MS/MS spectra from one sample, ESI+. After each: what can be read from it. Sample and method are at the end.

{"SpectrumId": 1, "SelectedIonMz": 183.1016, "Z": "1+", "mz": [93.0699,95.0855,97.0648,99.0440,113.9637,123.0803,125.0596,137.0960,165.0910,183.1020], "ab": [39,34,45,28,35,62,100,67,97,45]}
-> Ion C10H15O3+, likely [M+H]+ of C10H14O3; structure open. (p = 0.85). Observed at 3.1 min.
Peaks: 183.1020 = precursor; 165.0910 = C10H13O2+ (H2O lost); 137.0960 = C9H13O+ (CH2O2 lost); 125.0596 = C7H9O2+ (C3H6O lost); 123.0803 = C8H11O+ (C2H4O2 lost); 99.0440 = C5H7O2+ (C5H8O lost); 97.0648 = C6H9O+ (C4H6O2 lost); 95.0855 = C7H11+ (C3H4O3 lost); 93.0699 = C7H9+ (C3H6O3 lost)

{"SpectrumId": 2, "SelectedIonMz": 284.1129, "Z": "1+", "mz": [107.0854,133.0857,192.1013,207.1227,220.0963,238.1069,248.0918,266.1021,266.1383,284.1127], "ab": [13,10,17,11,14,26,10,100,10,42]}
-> The ion is C13H18NO6+. (p = 1.00). Observed at 3.2 min.
Peaks: 284.1127 = precursor; 266.1021 = C13H16NO5+ (H2O lost); 248.0918 = C13H14NO4+ (2 H2O lost); 238.1069 = C12H16NO4+ (CH2O2 lost); 220.0963 = C12H14NO3+ (CH2O2 + H2O lost); 192.1013 = C11H14NO2+ (C2H4O4 lost); 133.0857 = C6H13O3+; 107.0854 = C8H11+

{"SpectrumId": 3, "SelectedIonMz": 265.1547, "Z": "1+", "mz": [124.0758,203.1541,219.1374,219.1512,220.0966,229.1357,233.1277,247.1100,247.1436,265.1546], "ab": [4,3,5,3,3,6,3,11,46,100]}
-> Ion formula probably C14H21N2O3+. (p = 0.76). Observed at 3.2 min.
Peaks: 265.1546 = precursor; 247.1436 = C14H19N2O2+ (H2O lost); 233.1277 = C13H17N2O2+ (CH4O lost); 220.0966 = C12H14NO3+ (C2H7N lost); 203.1541 = C13H19N2+ (CH2O3 lost); 124.0758 = C7H10NO+

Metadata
Source given for the study: environmental samples
Acquired on: Q Exactive
Preparation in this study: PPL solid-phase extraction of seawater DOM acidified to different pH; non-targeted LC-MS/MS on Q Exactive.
This injection: setting: coastal pier, seawater; extract: PPL solid-phase extraction at pH 5; treatment: sample pH 5 before extraction; material: seawater dissolved organic matter
Dataset: Non-targted LC-MS/MS of SIO Pier DOM samples pH-opti
